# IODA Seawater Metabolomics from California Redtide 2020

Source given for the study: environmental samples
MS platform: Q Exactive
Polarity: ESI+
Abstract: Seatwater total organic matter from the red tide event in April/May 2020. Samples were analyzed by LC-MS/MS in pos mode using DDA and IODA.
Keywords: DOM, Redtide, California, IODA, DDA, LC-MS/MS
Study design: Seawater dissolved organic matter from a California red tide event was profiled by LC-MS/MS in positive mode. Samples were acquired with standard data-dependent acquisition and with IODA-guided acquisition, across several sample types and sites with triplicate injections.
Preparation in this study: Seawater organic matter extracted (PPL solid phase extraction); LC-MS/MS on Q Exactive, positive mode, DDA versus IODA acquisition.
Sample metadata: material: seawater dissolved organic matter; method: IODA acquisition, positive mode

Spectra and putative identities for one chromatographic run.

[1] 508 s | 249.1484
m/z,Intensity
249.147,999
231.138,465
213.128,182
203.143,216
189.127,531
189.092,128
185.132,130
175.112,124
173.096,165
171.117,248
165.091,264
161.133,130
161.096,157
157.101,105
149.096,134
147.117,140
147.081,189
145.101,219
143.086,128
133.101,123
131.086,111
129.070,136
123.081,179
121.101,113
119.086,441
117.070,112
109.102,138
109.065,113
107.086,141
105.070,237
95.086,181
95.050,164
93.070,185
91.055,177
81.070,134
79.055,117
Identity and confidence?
Level 3: C15H20O3 | [M+H]+ | parthenolide or isomer | C=C1C(=O)OC2C1CCC(C)=CCCC1(C)OC21 The isomer Damsin (C=C1C(=O)OC2C1CCC(C)C1CCC(=O)C12C) fits about as well.
Annotated peaks: 249.147 C15H21O3+ (precursor); 231.138 C15H19O2+ (loss of H2O); 213.128 C15H17O+ (loss of 2 H2O); 203.143 C14H19O+ (loss of CH2O2); 189.127 C13H17O+ (loss of C2H4O2); 189.092 C12H13O2+ (loss of C3H8O); 185.132 C14H17+ (loss of CH2O2 + H2O); 175.112 C12H15O+ (loss of C3H6O2); 173.096 C12H13O+ (loss of C3H8O2); 171.117 C13H15+ (loss of C2H6O3); 161.133 C12H17+ (loss of C3H4O3); 161.096 C11H13O+ (loss of C4H8O2); 157.101 C12H13+ (loss of C3H8O3); 147.117 C11H15+; 147.081 C10H11O+; 145.101 C11H13+; 143.086 C11H11+; 133.101 C10H13+; 131.086 C10H11+; 129.070 C10H9+; 123.081 C8H11O+; 121.101 C9H13+; 119.086 C9H11+; 117.070 C9H9+; 109.102 C8H13+; 109.065 C7H9O+; 107.086 C8H11+; 105.070 C8H9+; 95.086 C7H11+; 93.070 C7H9+; 91.055 C7H7+; 81.070 C6H9+; 79.055 C6H7+

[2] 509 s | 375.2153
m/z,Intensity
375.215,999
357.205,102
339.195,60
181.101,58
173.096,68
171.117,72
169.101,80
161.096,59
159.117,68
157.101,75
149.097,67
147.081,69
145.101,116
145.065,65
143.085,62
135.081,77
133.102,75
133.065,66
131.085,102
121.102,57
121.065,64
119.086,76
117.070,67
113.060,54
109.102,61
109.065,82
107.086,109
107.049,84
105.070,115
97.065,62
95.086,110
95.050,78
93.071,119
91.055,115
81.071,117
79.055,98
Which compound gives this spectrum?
Composition C22H31O5+; not identified further.
Annotated peaks: 375.215 C22H31O5+ (precursor); 357.205 C22H29O4+ (loss of H2O); 339.195 C22H27O3+ (loss of 2 H2O); 181.101 C14H13+; 173.096 C12H13O+; 171.117 C13H15+; 169.101 C13H13+; 161.096 C11H13O+; 159.117 C12H15+; 157.101 C12H13+; 149.097 C10H13O+; 147.081 C10H11O+; 145.101 C11H13+; 145.065 C10H9O+; 143.085 C11H11+; 135.081 C9H11O+; 133.102 C10H13+; 133.065 C9H9O+; 131.085 C10H11+; 121.102 C9H13+; 121.065 C8H9O+; 119.086 C9H11+; 117.070 C9H9+; 113.060 C6H9O2+; 109.102 C8H13+; 109.065 C7H9O+; 107.086 C8H11+; 107.049 C7H7O+; 105.070 C8H9+; 97.065 C6H9O+; 95.086 C7H11+; 95.050 C6H7O+; 93.071 C7H9+; 91.055 C7H7+; 81.071 C6H9+; 79.055 C6H7+

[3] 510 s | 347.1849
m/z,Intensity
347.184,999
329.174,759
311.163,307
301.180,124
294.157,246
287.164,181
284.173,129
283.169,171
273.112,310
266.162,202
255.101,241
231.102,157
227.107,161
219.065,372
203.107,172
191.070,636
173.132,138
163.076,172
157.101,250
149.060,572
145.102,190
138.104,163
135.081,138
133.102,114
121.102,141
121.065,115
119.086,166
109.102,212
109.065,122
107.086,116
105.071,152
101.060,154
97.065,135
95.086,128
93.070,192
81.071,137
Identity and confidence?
Composition C20H27O5+; not identified further.
Annotated peaks: 347.184 C20H27O5+ (precursor); 329.174 C20H25O4+ (loss of H2O); 311.163 C20H23O3+ (loss of 2 H2O); 301.180 C19H25O3+ (loss of CH2O2); 287.164 C18H23O3+ (loss of C2H4O2); 283.169 C19H23O2+ (loss of CH2O2 + H2O); 273.112 C16H17O4+ (loss of C4H10O); 231.102 C14H15O3+; 227.107 C15H15O2+; 219.065 C12H11O4+; 203.107 C13H15O2+; 191.070 C11H11O3+; 173.132 C13H17+; 163.076 C10H11O2+; 157.101 C12H13+; 149.060 C9H9O2+; 145.102 C11H13+; 135.081 C9H11O+; 133.102 C10H13+; 121.102 C9H13+; 121.065 C8H9O+; 119.086 C9H11+; 109.102 C8H13+; 109.065 C7H9O+; 107.086 C8H11+; 105.071 C8H9+; 101.060 C5H9O2+; 97.065 C6H9O+; 95.086 C7H11+; 93.070 C7H9+; 81.071 C6H9+

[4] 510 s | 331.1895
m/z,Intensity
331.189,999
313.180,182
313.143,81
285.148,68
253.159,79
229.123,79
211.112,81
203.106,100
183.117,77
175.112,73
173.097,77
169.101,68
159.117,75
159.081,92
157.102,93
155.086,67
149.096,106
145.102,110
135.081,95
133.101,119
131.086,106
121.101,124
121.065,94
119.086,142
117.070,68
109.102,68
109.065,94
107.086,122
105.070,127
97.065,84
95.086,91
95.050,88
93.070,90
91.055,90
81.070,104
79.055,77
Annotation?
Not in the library, but it fragments like 4-Androsten-11beta-ol-3,17-dione (CC12CC(O)C3C(CCC4=CC(=O)CCC43C)C1CCC2=O) offset by +27.9949 = +CO. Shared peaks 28, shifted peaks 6. That gives C20H26O4 ([M+H]+). The scaffold is a hypothesis.
Annotated peaks: 331.189 C20H27O4+ (precursor); 211.112 C15H15O+; 183.117 C14H15+; 175.112 C12H15O+; 173.097 C12H13O+; 169.101 C13H13+; 159.117 C12H15+; 159.081 C11H11O+; 157.102 C12H13+; 155.086 C12H11+; 149.096 C10H13O+; 145.102 C11H13+; 135.081 C9H11O+; 133.101 C10H13+; 131.086 C10H11+; 121.101 C9H13+; 121.065 C8H9O+; 119.086 C9H11+; 117.070 C9H9+; 109.102 C8H13+; 109.065 C7H9O+; 107.086 C8H11+; 105.070 C8H9+; 97.065 C6H9O+; 95.086 C7H11+; 95.050 C6H7O+; 93.070 C7H9+; 91.055 C7H7+; 81.070 C6H9+; 79.055 C6H7+

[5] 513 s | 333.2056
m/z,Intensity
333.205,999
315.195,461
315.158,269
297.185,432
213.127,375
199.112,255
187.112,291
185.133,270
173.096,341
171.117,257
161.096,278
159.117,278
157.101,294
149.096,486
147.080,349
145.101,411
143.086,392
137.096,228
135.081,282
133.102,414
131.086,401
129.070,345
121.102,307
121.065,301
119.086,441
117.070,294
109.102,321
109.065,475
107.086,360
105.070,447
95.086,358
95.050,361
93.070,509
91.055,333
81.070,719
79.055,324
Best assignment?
Composition C20H29O4+; not identified further.
Annotated peaks: 333.205 C20H29O4+ (precursor); 315.195 C20H27O3+ (loss of H2O); 297.185 C20H25O2+ (loss of 2 H2O); 213.127 C15H17O+; 199.112 C14H15O+; 187.112 C13H15O+; 185.133 C14H17+; 173.096 C12H13O+; 171.117 C13H15+; 161.096 C11H13O+; 159.117 C12H15+; 157.101 C12H13+; 149.096 C10H13O+; 147.080 C10H11O+; 145.101 C11H13+; 143.086 C11H11+; 137.096 C9H13O+; 135.081 C9H11O+; 133.102 C10H13+; 131.086 C10H11+; 129.070 C10H9+; 121.102 C9H13+; 121.065 C8H9O+; 119.086 C9H11+; 117.070 C9H9+; 109.102 C8H13+; 109.065 C7H9O+; 107.086 C8H11+; 105.070 C8H9+; 95.086 C7H11+; 95.050 C6H7O+; 93.070 C7H9+; 91.055 C7H7+; 81.070 C6H9+; 79.055 C6H7+
